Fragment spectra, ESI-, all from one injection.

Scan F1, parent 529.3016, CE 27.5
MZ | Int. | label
293.2122 | 1000 | C18H29O3-
253.0927 | 294 | C9H17O8-
195.1390 | 89 | C12H19O2-
59.0138 | 79 | C2H3O2-
101.0244 | 59 | C4H5O3-
71.0138 | 53 | C3H3O2-
223.1338 | 53 | C13H19O3-
275.2014 | 48 | C18H27O2-
89.0244 | 45 | C3H5O3-
294.2157 | 32 | 
Call: Composition C27H45O10-; not identified further. Estimated probability 1.00.

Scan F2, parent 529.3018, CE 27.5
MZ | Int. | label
293.2122 | 1000 | C18H29O3-
253.0928 | 316 | C9H17O8-
59.0138 | 90 | C2H3O2-
195.1391 | 89 | C12H19O2-
101.0244 | 71 | C4H5O3-
71.0138 | 62 | C3H3O2-
223.1340 | 61 | C13H19O3-
89.0245 | 59 | C3H5O3-
275.2016 | 58 | C18H27O2-
294.2155 | 35 | 
Call: Composition C27H45O10-; not identified further. Estimated probability 1.00.

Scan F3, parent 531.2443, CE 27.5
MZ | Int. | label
387.2023 | 1000 | C19H31O8-
59.0138 | 771 | C2H3O2-
57.0345 | 658 | C3H5O-
99.0453 | 582 | C5H7O2-
101.0244 | 446 | C4H5O3-
531.2431 | 391 | C25H39O12- precursor
369.1919 | 367 | C19H29O7-
125.0242 | 355 | C6H5O3-
71.0138 | 237 | C3H3O2-
429.2106 | 232 | 
Call: C25H39O12-; most likely C25H40O12 as [M-H]-. No structure assigned. Likely class: Saccharolipids. Estimated probability 0.98.

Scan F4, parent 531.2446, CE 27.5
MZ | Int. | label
99.0452 | 1000 | C5H7O2-
57.0345 | 952 | C3H5O-
59.0138 | 948 | C2H3O2-
101.0244 | 519 | C4H5O3-
125.0245 | 395 | C6H5O3-
73.0294 | 273 | C3H5O2-
71.0138 | 266 | C3H3O2-
531.2433 | 193 | C25H39O12- precursor
113.0244 | 177 | C5H5O3-
161.0454 | 174 | C6H9O5-
Call: Composition C25H39O12-; not identified further. Estimated probability 1.00.

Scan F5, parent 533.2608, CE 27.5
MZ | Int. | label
57.0345 | 1000 | C3H5O-
59.0138 | 979 | C2H3O2-
99.0452 | 965 | C5H7O2-
101.0244 | 496 | C4H5O3-
125.0245 | 416 | C6H5O3-
533.2620 | 347 | C25H41O12- precursor
71.0138 | 313 | C3H3O2-
73.0294 | 295 | C3H5O2-
89.0245 | 236 | C3H5O3-
113.0245 | 164 | C5H5O3-
Call: C25H41O12-; most likely C25H42O12 as [M-H]-. No structure assigned. Estimated probability 0.98.

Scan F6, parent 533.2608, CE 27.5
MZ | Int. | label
59.0138 | 1000 | C2H3O2-
99.0452 | 818 | C5H7O2-
57.0345 | 779 | C3H5O-
125.0245 | 338 | C6H5O3-
101.0245 | 335 | C4H5O3-
389.2182 | 272 | C19H33O8-
89.0244 | 231 | C3H5O3-
71.0138 | 224 | C3H3O2-
306.0764 | 193 | 
533.2562 | 170 | C25H41O12- precursor
Call: C25H41O12-; most likely C25H42O12 as [M-H]-. No structure assigned. Estimated probability 0.97.

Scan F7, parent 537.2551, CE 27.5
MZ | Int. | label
87.0451 | 1000 | C4H7O2-
59.0138 | 733 | C2H3O2-
99.0452 | 594 | C5H7O2-
57.0345 | 557 | C3H5O-
477.2354 | 446 | C22H37O11- loss of C2H4O2
101.0245 | 385 | C4H5O3-
71.0138 | 310 | C3H3O2-
125.0245 | 286 | C6H5O3-
161.0455 | 155 | C6H9O5-
113.0245 | 136 | C5H5O3-
Call: Composition C24H41O13-; not identified further. Estimated probability 0.99.

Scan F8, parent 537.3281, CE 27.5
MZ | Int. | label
537.3288 | 1000 | C26H49O11- precursor
59.0138 | 283 | C2H3O2-
357.2644 | 197 | C20H37O5-
375.2749 | 157 | C20H39O6-
71.0138 | 110 | C3H3O2-
89.0244 | 86 | C3H5O3-
101.0244 | 80 | C4H5O3-
61.9883 | 56 | 
85.0295 | 42 | C4H5O2-
113.0246 | 35 | C5H5O3-
Call: Composition C26H49O11-; not identified further. Estimated probability 1.00.

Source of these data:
Study organism: Pinellia ternata
MS platform: Q Exactive
Project: Reference metabolome of Pinellia ternata, several tissues, redundant spectra removed
